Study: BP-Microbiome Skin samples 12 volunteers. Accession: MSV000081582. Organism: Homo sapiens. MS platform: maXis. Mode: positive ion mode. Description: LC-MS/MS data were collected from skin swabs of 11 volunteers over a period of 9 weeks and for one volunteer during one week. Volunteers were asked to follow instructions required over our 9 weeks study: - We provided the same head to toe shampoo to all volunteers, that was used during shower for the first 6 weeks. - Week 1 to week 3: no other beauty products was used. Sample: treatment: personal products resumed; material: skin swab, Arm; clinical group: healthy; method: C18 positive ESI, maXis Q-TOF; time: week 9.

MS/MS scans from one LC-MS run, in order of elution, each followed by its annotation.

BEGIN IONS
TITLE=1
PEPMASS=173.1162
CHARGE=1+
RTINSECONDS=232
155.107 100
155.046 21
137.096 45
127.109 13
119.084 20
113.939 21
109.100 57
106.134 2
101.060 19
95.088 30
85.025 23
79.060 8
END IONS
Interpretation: C9H17O3+; most likely C9H16O3 as [M+H]+. No structure assigned. Confidence 0.91.

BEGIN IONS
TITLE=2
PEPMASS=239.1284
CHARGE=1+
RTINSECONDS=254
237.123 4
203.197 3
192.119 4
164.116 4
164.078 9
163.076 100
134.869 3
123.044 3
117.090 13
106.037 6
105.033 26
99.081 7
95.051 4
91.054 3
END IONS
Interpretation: Fragments: 163.076 C10H11O2+, 117.090 C6H13O2+, 105.033 C7H5O+, 99.081 C6H11O+. C13H19O4+; most likely C13H18O4 as [M+H]+. No structure assigned. Confidence 0.96.
Ranked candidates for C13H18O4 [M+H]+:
1-(2-hydroxypropoxy)propan-2-yl benzoate, CC(O)COCC(C)OC(=O)c1ccccc1, p=0.30
3-(3-hydroxypropoxy)propyl benzoate, O=C(OCCCOCCCO)c1ccccc1, p=0.12
2-(2-hydroxypropoxy)propyl benzoate, CC(O)COC(C)COC(=O)c1ccccc1, p=0.06
1-(1-hydroxypropan-2-yloxy)propan-2-yl benzoate, CC(CO)OCC(C)OC(=O)c1ccccc1, p=0.06
2-(1-hydroxypropan-2-yloxy)propyl benzoate, CC(CO)OC(C)COC(=O)c1ccccc1, p=0.03
none of these, p=0.43

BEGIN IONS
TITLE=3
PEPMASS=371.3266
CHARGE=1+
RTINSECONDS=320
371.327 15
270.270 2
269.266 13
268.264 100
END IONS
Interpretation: Composition C21H43N2O3+; not identified further. Confidence 0.99.

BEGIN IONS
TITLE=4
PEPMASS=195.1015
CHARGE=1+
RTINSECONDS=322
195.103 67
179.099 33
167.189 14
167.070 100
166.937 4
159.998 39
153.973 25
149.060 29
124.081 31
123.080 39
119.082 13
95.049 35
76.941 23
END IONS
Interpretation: Peaks explained: 167.070 C9H11O3+, 123.080 C8H11O+. C11H15O3+; most likely C11H14O3 as [M+H]+. No structure assigned. Confidence 0.94.

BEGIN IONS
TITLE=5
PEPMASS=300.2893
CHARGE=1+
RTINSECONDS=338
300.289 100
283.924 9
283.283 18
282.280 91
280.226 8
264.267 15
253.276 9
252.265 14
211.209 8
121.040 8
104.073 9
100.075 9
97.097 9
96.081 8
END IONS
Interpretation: Main product ions: 282.280 C18H36NO+, 264.267 C18H34N+, 100.075 C5H10NO+, 96.081 C6H10N+. C18H38NO2+; most likely C18H37NO2 as [M+H]+. No structure assigned. Confidence 0.94.
